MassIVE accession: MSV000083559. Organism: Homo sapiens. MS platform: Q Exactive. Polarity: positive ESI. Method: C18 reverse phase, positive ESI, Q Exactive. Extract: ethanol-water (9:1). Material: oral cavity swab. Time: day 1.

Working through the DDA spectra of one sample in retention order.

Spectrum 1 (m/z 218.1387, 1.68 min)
69.070:11[C5H9+] 79.054:3 81.070:3 93.070:3 95.086:4 97.065:7[C6H9O+] 99.044:28[C5H7O2+] 119.085:4 123.080:9[C8H11O+ (loss of C2H9NO3)] 125.060:6[C7H9O2+ (loss of C3H11NO2)] 127.075:7[C7H11O2+ (loss of C3H9NO2)] 137.096:8[C9H13O+ (loss of CH7NO3)] 141.091:5[C8H13O2+ (loss of C2H7NO2)] 143.070:20[C7H11O3+ (loss of C3H9NO)] 147.081:4[C10H11O+ (loss of H9NO3)] 153.091:3 155.107:14[C9H15O2+ (loss of CH5NO2)] 161.081:4[C7H13O4+ (loss of C3H7N)] 165.091:28[C10H13O2+ (loss of 2 H2O + NH3)] 166.094:3 183.102:100[C10H15O3+ (loss of H2O + NH3)] 184.105:13
Annotation: Ion formula C10H20NO4+; adduct and structure open.

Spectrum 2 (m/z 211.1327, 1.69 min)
71.049:11[C4H7O+] 93.070:7[C7H9+] 95.049:42[C6H7O+] 95.086:6[C7H11+] 98.060:10 99.044:100[C5H7O2+] 100.047:5 105.033:11[C7H5O+] 109.065:24[C7H9O+] 111.080:3 116.071:21 123.080:5[C8H11O+ (loss of C4H8O2)] 133.101:7[C10H13+ (loss of C2H6O3)] 135.080:13[C9H11O+ (loss of C3H8O2)] 149.060:18[C9H9O2+ (loss of C3H10O)] 151.076:3 151.112:12[C10H15O+ (loss of C2H4O2)] 153.091:13[C9H13O2+ (loss of C3H6O)] 165.091:3 169.122:29[C10H17O2+ (loss of C2H2O)] 170.126:4 211.130:6
Annotation: Ion formula C12H19O3+; adduct and structure open.

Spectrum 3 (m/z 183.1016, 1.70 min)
71.049:17[C4H7O+] 81.070:20[C6H9+] 93.070:40[C7H9+ (loss of C3H6O3)] 95.049:14[C6H7O+ (loss of C4H8O2)] 95.086:46[C7H11+ (loss of C3H4O3)] 97.065:41[C6H9O+ (loss of C4H6O2)] 99.044:88[C5H7O2+ (loss of C5H8O)] 109.101:18[C8H13+ (loss of C2H2O3)] 113.964:28 119.086:29[C9H11+ (loss of CH2O2 + H2O)] 123.080:82[C8H11O+ (loss of C2H4O2)] 124.084:8 125.060:97[C7H9O2+ (loss of C3H6O)] 127.075:16[C7H11O2+ (loss of C3H4O)] 131.974:9 137.096:64[C9H13O+ (loss of CH2O2)] 141.091:13[C8H13O2+ (loss of C2H2O)] 147.080:34[C10H11O+ (loss of 2 H2O)] 155.107:30[C9H15O2+ (loss of CO)] 165.091:100[C10H13O2+ (loss of H2O)] 166.095:12 183.102:63[C10H15O3+ (precursor)]
Annotation: Ion formula C10H15O3+; adduct and structure open.

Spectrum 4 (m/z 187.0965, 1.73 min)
79.054:9[C6H7+] 81.070:16[C6H9+] 95.086:30[C7H11+ (loss of C2H4O4)] 96.089:2 97.065:3 105.070:11[C8H9+ (loss of CH6O4)] 123.080:100[C8H11O+ (loss of CH2O2 + H2O)] 124.084:10 125.060:2 133.065:2 141.091:14[C8H13O2+ (loss of CH2O2)] 151.075:37[C9H11O2+ (loss of 2 H2O)] 152.079:4 169.086:17[C9H13O3+ (loss of H2O)] 170.089:2 187.097:8[C9H15O4+ (precursor)]
Annotation: Ion formula C9H15O4+; adduct and structure open.

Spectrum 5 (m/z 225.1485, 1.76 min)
81.070:11[C6H9+] 85.029:93[C4H5O2+] 86.032:4 95.049:8[C6H7O+] 95.086:5[C7H11+] 99.044:6[C5H7O2+] 107.086:5[C8H11+] 109.065:4[C7H9O+] 109.101:13[C8H13+] 119.086:6[C9H11+] 121.101:10[C9H13+] 123.081:8[C8H11O+] 123.117:100[C9H15+] 124.120:10 125.060:7[C7H9O2+] 147.081:4[C10H11O+ (loss of C3H10O2)] 147.117:6[C11H15+ (loss of C2H6O3)] 149.096:15[C10H13O+ (loss of C3H8O2)] 166.086:18 189.127:7[C13H17O+ (loss of 2 H2O)] 207.138:27[C13H19O2+ (loss of H2O)] 208.142:4
Annotation: Ion formula C13H21O3+; adduct and structure open.

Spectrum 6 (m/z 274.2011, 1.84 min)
71.049:38[C4H7O+] 95.049:27[C6H7O+] 97.065:28[C6H9O+] 99.044:100[C5H7O2+] 109.065:37[C7H9O+] 111.080:21[C7H11O+] 121.065:20[C8H9O+] 123.080:22[C8H11O+] 125.060:20[C7H9O2+] 135.081:25[C9H11O+] 141.091:25[C8H13O2+] 149.096:18[C10H13O+] 153.091:40 179.107:22[C11H15O2+ (loss of C3H13NO2)] 181.086:19 193.086:22 203.106:17 209.117:22 221.082:27 221.117:69 239.091:31 239.128:57
Annotation: Ion formula C14H28NO4+; adduct and structure open.

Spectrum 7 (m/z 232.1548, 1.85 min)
81.070:14[C6H9+] 93.070:13[C7H9+] 95.086:18[C7H11+] 97.029:27[C5H5O2+] 99.044:12[C5H7O2+] 109.101:21[C8H13+] 111.081:14[C7H11O+] 115.039:21[C5H7O3+] 119.086:25[C9H11+] 127.076:10[C7H11O2+] 133.101:70[C10H13+ (loss of CH9NO4)] 137.096:16[C9H13O+ (loss of C2H9NO3)] 139.076:13[C8H11O2+ (loss of C3H11NO2)] 151.112:26[C10H15O+ (loss of CH7NO3)] 153.091:10[C9H13O2+ (loss of C2H9NO2)] 155.107:10[C9H15O2+ (loss of C2H7NO2)] 161.096:15[C11H13O+ (loss of H9NO3)] 173.096:12 179.107:100[C11H15O2+ (loss of 2 H2O + NH3)] 180.110:11 197.117:57[C11H17O3+ (loss of H2O + NH3)] 215.128:20[C11H19O4+ (loss of NH3)]
Annotation: Ion formula C11H22NO4+; adduct and structure open.

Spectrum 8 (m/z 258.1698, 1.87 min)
93.070:26[C7H9+] 95.049:63[C6H7O+] 95.086:33[C7H11+] 97.065:69[C6H9O+] 99.044:48[C5H7O2+] 101.060:41[C5H9O2+] 107.086:27[C8H11+] 109.065:41[C7H9O+] 111.081:100[C7H11O+] 123.080:33[C8H11O+] 139.075:43[C8H11O2+] 153.091:40[C9H13O2+] 163.112:42[C11H15O+ (loss of C2H9NO3)] 165.091:26[C10H13O2+ (loss of C3H11NO2)] 177.128:33[C12H17O+ (loss of CH7NO3)] 181.122:32[C11H17O2+ (loss of C2H7NO2)] 205.086:26 205.123:76[C13H17O2+ (loss of 2 H2O + NH3)] 223.098:31 223.133:91[C13H19O3+ (loss of H2O + NH3)] 241.107:29 241.144:33[C13H21O4+ (loss of NH3)]
Annotation: C13H24NO4+; most likely C13H20O4 as [M+NH4]+. No structure assigned.

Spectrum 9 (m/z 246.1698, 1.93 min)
83.086:41[C6H11+] 95.086:13[C7H11+] 99.044:41[C5H7O2+] 109.065:47[C7H9O+] 119.086:13[C9H11+] 123.081:19[C8H11O+] 124.087:19 125.096:23[C8H13O+] 133.101:15[C10H13+] 135.081:15[C9H11O+] 141.091:13[C8H13O2+] 153.091:64[C9H13O2+ (loss of C3H11NO2)] 165.091:29[C10H13O2+ (loss of C2H11NO2)] 167.107:18[C10H15O2+ (loss of C2H9NO2)] 169.086:37[C9H13O3+ (loss of C3H11NO)] 183.102:45[C10H15O3+ (loss of C2H9NO)] 193.086:28 193.122:39[C12H17O2+ (loss of 2 H2O + NH3)] 211.098:32 211.133:100[C12H19O3+ (loss of H2O + NH3)] 212.136:16 229.107:38
Annotation: C12H24NO4+; most likely C12H20O4 as [M+NH4]+. No structure assigned.
Chance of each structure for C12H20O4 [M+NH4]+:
  CC(=O)CCC(=O)CCCCCCC(=O)O (in silico) (6%)
  3-(5,6-dihydroxyheptyl)-4-methyl-2H-furan-5-one, CC1=C(CCCCC(O)C(C)O)COC1=O (4%)
  none of these (90%)

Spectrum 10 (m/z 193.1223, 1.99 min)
55.055:16[C4H7+] 91.054:13[C7H7+] 93.070:16[C7H9+] 105.070:85[C8H9+ (loss of C4H8O2)] 107.086:38[C8H11+ (loss of C4H6O2)] 119.049:24[C8H7O+ (loss of C4H10O)] 119.086:40[C9H11+ (loss of C3H6O2)] 133.065:35[C9H9O+ (loss of C3H8O)] 133.101:44[C10H13+ (loss of C2H4O2)] 134.105:11 135.080:35[C9H11O+ (loss of C3H6O)] 135.117:11[C10H15+ (loss of C2H2O2)] 142.078:11[C11H10+•] 147.081:17[C10H11O+ (loss of C2H6O)] 147.117:100[C11H15+ (loss of CH2O2)] 148.120:17 150.091:13 151.112:10[C10H15O+ (loss of C2H2O)] 157.101:32[C12H13+ (loss of 2 H2O)] 161.060:45 175.112:50[C12H15O+ (loss of H2O)] 193.122:28[C12H17O2+ (precursor)]
Annotation: Ion formula C12H17O2+; adduct and structure open.

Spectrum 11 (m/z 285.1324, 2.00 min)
84.045:71 95.049:59[C6H7O+] 97.065:32[C6H9O+] 99.044:100[C5H7O2+] 101.060:40[C5H9O2+] 109.065:49[C7H9O+] 123.080:36[C8H11O+] 125.060:61[C7H9O2+] 125.096:38[C8H13O+] 135.081:38[C9H11O+] 139.075:39[C8H11O2+] 153.091:38[C9H13O2+] 173.096:33[C12H13O+] 187.112:32[C13H15O+ (loss of CH6O5)] 191.107:33[C12H15O2+ (loss of C2H6O4)] 205.122:39[C13H17O2+ (loss of CH4O4)] 233.117:54 249.113:48[C14H17O4+ (loss of 2 H2O)] 251.128:69 266.144:44 267.123:61[C14H19O5+ (loss of H2O)] 285.131:64[C14H21O6+ (precursor)]
Annotation: Ion formula C14H21O6+; adduct and structure open. This ion alone may not settle the call.

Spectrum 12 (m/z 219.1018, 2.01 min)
129.070:10[C10H9+ (loss of C3H6O3)] 131.086:20[C10H11+ (loss of C3H4O3)] 137.096:4[C9H13O+ (loss of C4H2O2)] 141.070:11[C11H9+ (loss of C2H6O3)] 157.065:14[C11H9O+ (loss of C2H6O2)] 158.073:6 159.081:26[C11H11O+ (loss of C2H4O2)] 160.084:3 169.065:10[C12H9O+ (loss of CH6O2)] 170.072:4 174.068:33[C11H10O2+•] 175.075:11[C11H11O2+ (loss of C2H4O)] 183.101:3 185.117:6 186.068:8 187.075:4[C12H11O2+ (loss of CH4O)] 189.091:88[C12H13O2+ (loss of CH2O)] 190.094:13 191.107:8[C12H15O2+ (loss of CO)] 201.091:34[C13H13O2+ (loss of H2O)] 202.095:5 219.102:100[C13H15O3+ (precursor)]
Annotation: Ion formula C13H15O3+; adduct and structure open.

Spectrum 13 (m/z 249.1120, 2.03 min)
95.086:3[C7H11+] 97.065:4[C6H9O+] 129.070:5[C10H9+] 131.086:12[C10H11+] 141.091:17[C8H13O2+] 143.086:3[C11H11+] 157.065:4[C11H9O+ (loss of C3H8O3)] 159.081:21[C11H11O+ (loss of C3H6O3)] 160.084:3 161.096:7[C11H13O+ (loss of C3H4O3)] 170.072:2[C12H10O+•] 171.081:5[C12H11O+ (loss of C2H6O3)] 187.076:18[C12H11O2+ (loss of C2H6O2)] 187.133:3 188.079:3 189.091:9[C12H13O2+ (loss of C2H4O2)] 199.075:3[C13H11O2+ (loss of CH6O2)] 204.078:9[C12H12O3+•] 216.078:3[C13H12O3+•] 221.118:3[C13H17O3+ (loss of CO)] 231.102:8[C14H15O3+ (loss of H2O)] 249.112:100[C14H17O4+ (precursor)]
Annotation: Ion formula C14H17O4+; adduct and structure open.

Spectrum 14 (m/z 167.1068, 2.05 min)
71.049:5[C4H7O+ (loss of C6H8O)] 79.054:7[C6H7+ (loss of C4H8O2)] 81.070:11[C6H9+ (loss of C4H6O2)] 84.960:44 93.070:11[C7H9+ (loss of C3H6O2)] 95.049:6[C6H7O+ (loss of C4H8O)] 97.065:5[C6H9O+ (loss of C4H6O)] 102.970:8 105.070:6[C8H9+ (loss of C2H6O2)] 107.086:90[C8H11+ (loss of C2H4O2)] 108.089:8 109.065:33[C7H9O+ (loss of C3H6O)] 110.068:3 120.981:3 121.101:27[C9H13+ (loss of CH2O2)] 125.096:3 127.075:6[C7H11O2+ (loss of C3H4)] 131.085:6[C10H11+ (loss of 2 H2O)] 143.997:3 149.096:100[C10H13O+ (loss of H2O)] 150.100:12 167.107:82[C10H15O2+ (precursor)]
Annotation: Ion formula C10H15O2+; adduct and structure open.

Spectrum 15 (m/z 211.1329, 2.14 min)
71.049:29[C4H7O+] 81.070:21[C6H9+] 93.070:15[C7H9+] 95.086:65[C7H11+] 97.065:18[C6H9O+] 99.044:14[C5H7O2+] 99.081:12[C6H11O+] 105.034:14[C7H5O+] 105.070:11[C8H9+] 107.086:10[C8H11+] 119.086:10[C9H11+ (loss of C3H8O3)] 121.065:17[C8H9O+ (loss of C4H10O2)] 123.080:21[C8H11O+ (loss of C4H8O2)] 125.060:100[C7H9O2+ (loss of C5H10O)] 133.101:14[C10H13+ (loss of C2H6O3)] 147.117:16[C11H15+ (loss of CH2O2 + H2O)] 149.060:25[C9H9O2+ (loss of C3H10O)] 165.128:37[C11H17O+ (loss of CH2O2)] 175.112:20[C12H15O+ (loss of 2 H2O)] 183.138:17[C11H19O2+ (loss of CO)] 193.122:63[C12H17O2+ (loss of H2O)] 211.133:27[C12H19O3+ (precursor)]
Annotation: Ion formula C12H19O3+; adduct and structure open.

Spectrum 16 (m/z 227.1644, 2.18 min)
71.049:19[C4H7O+] 85.065:6[C5H9O+] 93.070:9[C7H9+] 95.086:7[C7H11+] 99.044:13[C5H7O2+] 99.081:15[C6H11O+] 107.086:9[C8H11+] 109.101:100[C8H13+] 110.105:9 121.101:9[C9H13+] 123.080:27[C8H11O+] 125.096:10[C8H13O+] 127.075:8[C7H11O2+] 127.112:38[C8H15O+] 133.101:12[C10H13+ (loss of C3H10O3)] 149.133:13[C11H17+ (loss of C2H6O3)] 151.112:41[C10H15O+ (loss of C3H8O2)] 167.143:7[C11H19O+ (loss of C2H4O2)] 169.122:8[C10H17O2+ (loss of C3H6O)] 173.133:10[C13H17+ (loss of 3 H2O)] 191.143:13[C13H19O+ (loss of 2 H2O)] 209.154:27[C13H21O2+ (loss of H2O)]
Annotation: Ion formula C13H23O3+; adduct and structure open.

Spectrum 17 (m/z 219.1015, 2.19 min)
74.024:14 102.055:15 119.086:25[C9H11+] 129.070:11[C10H9+ (loss of C3H6O3)] 131.086:23[C10H11+ (loss of C3H4O3)] 137.096:35[C9H13O+ (loss of C4H2O2)] 139.112:9 141.070:10[C11H9+ (loss of C2H6O3)] 157.065:11[C11H9O+ (loss of C2H6O2)] 159.081:27[C11H11O+ (loss of C2H4O2)] 169.065:9[C12H9O+ (loss of CH6O2)] 174.068:28[C11H10O2+•] 175.076:10[C11H11O2+ (loss of C2H4O)] 183.102:12 185.118:15 189.091:78[C12H13O2+ (loss of CH2O)] 190.094:13 191.107:9[C12H15O2+ (loss of CO)] 201.091:28[C13H13O2+ (loss of H2O)] 201.112:74 202.116:12 219.102:100[C13H15O3+ (precursor)]
Annotation: Ion formula C13H15O3+; adduct and structure open.

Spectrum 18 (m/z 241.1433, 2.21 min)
71.050:21[C4H7O+] 93.070:14[C7H9+] 95.049:24[C6H7O+] 99.044:100[C5H7O2+] 107.086:29[C8H11+] 109.065:22[C7H9O+] 119.086:16[C9H11+] 121.101:27[C9H13+] 123.081:18[C8H11O+] 125.096:29[C8H13O+] 137.096:18[C9H13O+] 147.081:14[C10H11O+ (loss of C3H10O3)] 161.096:24[C11H13O+ (loss of C2H8O3)] 163.112:21[C11H15O+ (loss of C2H6O3)] 165.091:19[C10H13O2+ (loss of C3H8O2)] 179.107:18[C11H15O2+ (loss of C2H6O2)] 183.102:23[C10H15O3+ (loss of C3H6O)] 205.123:21[C13H17O2+ (loss of 2 H2O)] 207.102:55[C12H15O3+ (loss of CH6O)] 223.133:23[C13H19O3+ (loss of H2O)] 225.112:30[C12H17O4+ (loss of CH4)] 241.143:18[C13H21O4+ (precursor)]
Annotation: Ion formula C13H21O4+; adduct and structure open.

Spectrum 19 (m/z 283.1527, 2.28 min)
71.050:27[C4H7O+] 93.070:5[C7H9+] 95.049:4[C6H7O+] 95.086:6[C7H11+] 97.065:6[C6H9O+] 99.044:100[C5H7O2+] 100.047:6 101.060:6[C5H9O2+] 107.086:5[C8H11+] 109.065:6[C7H9O+] 119.086:4 123.081:6[C8H11O+] 125.060:8[C7H9O2+] 135.081:8[C9H11O+] 137.096:7[C9H13O+] 165.091:12[C10H13O2+] 183.102:12[C10H15O3+] 205.122:4[C13H17O2+ (loss of C2H6O3)] 207.102:7[C12H15O3+ (loss of C3H8O2)] 247.133:5[C15H19O3+ (loss of 2 H2O)] 265.143:8[C15H21O4+ (loss of H2O)] 283.152:39[C15H23O5+ (precursor)]
Annotation: Ion formula C15H23O5+; adduct and structure open.
Chance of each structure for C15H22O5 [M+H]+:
  2,5,8,11,14-Pentadecanepentone, CC(=O)CCC(=O)CCC(=O)CCC(=O)CCC(C)=O (7%)
  4,4-bis(2-oxopropyl)nonane-2,5,8-trione, CC(=O)CCC(=O)C(CC(C)=O)(CC(C)=O)CC(C)=O (7%)
  none of these (86%)

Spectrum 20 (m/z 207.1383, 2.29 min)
84.960:70 99.044:7[C5H7O2+] 102.970:14 105.034:15[C7H5O+] 105.070:8[C8H9+] 107.086:13[C8H11+] 109.065:6[C7H9O+ (loss of C6H10O)] 119.086:11[C9H11+ (loss of C4H8O2)] 121.065:8[C8H9O+ (loss of C5H10O)] 121.101:7[C9H13+ (loss of C4H6O2)] 123.081:10[C8H11O+ (loss of C5H8O)] 125.986:16 131.086:7[C10H11+ (loss of C3H8O2)] 143.997:29 147.080:7[C10H11O+ (loss of C3H8O)] 147.117:12[C11H15+ (loss of C2H4O2)] 149.096:94[C10H13O+ (loss of C3H6O)] 150.100:11 161.096:8[C11H13O+ (loss of C2H6O)] 165.128:8[C11H17O+ (loss of C2H2O)] 189.127:16[C13H17O+ (loss of H2O)] 207.138:100[C13H19O2+ (precursor)]
Annotation: Ion formula C13H19O2+; adduct and structure open.

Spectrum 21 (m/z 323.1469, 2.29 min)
55.055:6[C4H7+] 80.024:9 83.049:7[C5H7O+] 95.049:5[C6H7O+] 95.086:3 99.044:8[C5H7O2+] 101.060:16[C5H9O2+] 107.086:4 109.065:6[C7H9O+] 113.096:7[C7H13O+] 123.042:100[C5H8NaO2+] 123.081:5[C8H11O+] 124.045:7 149.096:4 153.091:4[C9H13O2+] 165.091:4 167.068:11[C7H12NaO3+] 181.050:4 223.094:16[C10H16NaO4+] 305.137:5[C15H22NaO5+ (loss of H2O)] 305.174:5 323.147:76[C15H24NaO6+ (precursor)]
Annotation: C15H24NaO6+; most likely C15H24O6 as [M+Na]+. No structure assigned.

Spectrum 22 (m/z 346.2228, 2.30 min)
71.050:27[C4H7O+] 93.070:21[C7H9+] 95.049:21[C6H7O+] 95.086:21[C7H11+] 97.065:22[C6H9O+] 99.044:100[C5H7O2+] 107.086:22[C8H11+] 109.065:26[C7H9O+] 111.081:22[C7H11O+] 123.081:29[C8H11O+] 125.060:24[C7H9O2+] 125.096:25[C8H13O+] 127.076:24[C7H11O2+] 137.060:36[C8H9O2+] 141.091:24[C8H13O2+] 153.091:37[C9H13O2+] 165.091:21[C10H13O2+] 183.102:33[C10H15O3+] 211.133:52[C12H19O3+] 283.154:43[C15H23O5+ (loss of C2H9NO)] 293.174:43[C17H25O4+ (loss of 2 H2O + NH3)] 311.185:32[C17H27O5+ (loss of H2O + NH3)]
Annotation: C17H32NO6+; most likely C17H28O6 as [M+NH4]+. No structure assigned.

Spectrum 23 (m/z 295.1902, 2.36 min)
71.049:33[C4H7O+] 93.070:39[C7H9+] 95.086:63[C7H11+] 99.044:100[C5H7O2+] 99.081:40[C6H11O+] 107.086:64[C8H11+] 109.065:51[C7H9O+] 111.081:32[C7H11O+] 119.086:35[C9H11+] 123.080:55[C8H11O+] 125.096:80[C8H13O+] 133.101:29[C10H13+] 135.080:82[C9H11O+] 137.096:41[C9H13O+] 149.096:33[C10H13O+] 153.091:34[C9H13O2+] 159.117:64[C12H15+] 181.050:60[C9H9O4+] 193.122:29[C12H17O2+] 201.128:37[C14H17O+ (loss of C3H10O3)] 211.133:32[C12H19O3+ (loss of C5H8O)] 237.091:35
Annotation: C17H27O4+; most likely C17H26O4 as [M+H]+. No structure assigned.

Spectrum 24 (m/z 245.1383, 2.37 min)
67.055:7[C5H7+] 69.070:10[C5H9+] 79.054:16[C6H7+] 81.070:15[C6H9+] 93.070:19[C7H9+] 95.086:11[C7H11+] 107.086:11[C8H11+] 111.117:14[C8H15+] 119.086:11[C9H11+] 121.101:80[C9H13+] 122.105:9 125.060:7[C7H9O2+] 135.117:24[C10H15+] 139.075:7[C8H11O2+] 139.112:46[C9H15O+] 145.101:15[C11H13+] 163.112:42[C11H15O+ (loss of CH6O4)] 167.107:8[C10H15O2+ (loss of C2H6O3)] 181.122:14[C11H17O2+ (loss of CH2O2 + H2O)] 185.117:9[C10H17O3+ (loss of C2H4O2)] 227.128:36[C12H19O4+ (loss of H2O)] 245.138:100[C12H21O5+ (precursor)]
Annotation: Ion formula C12H21O5+; adduct and structure open.

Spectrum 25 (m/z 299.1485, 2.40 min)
71.050:32[C4H7O+] 81.070:8[C6H9+] 83.086:15[C6H11+] 93.070:10[C7H9+] 95.049:13[C6H7O+] 95.086:11[C7H11+] 97.065:12[C6H9O+] 99.044:100[C5H7O2+] 109.065:9[C7H9O+] 111.081:16[C7H11O+] 123.081:11[C8H11O+] 125.060:23[C7H9O2+] 127.076:10[C7H11O2+] 127.112:9[C8H15O+] 139.076:11[C8H11O2+] 175.097:13[C8H15O4+] 263.164:8 265.143:18 267.089:11 281.138:10[C15H21O5+ (loss of H2O)] 283.152:8 299.148:16[C15H23O6+ (precursor)]
Annotation: C15H23O6+; most likely C15H22O6 as [M+H]+. No structure assigned.
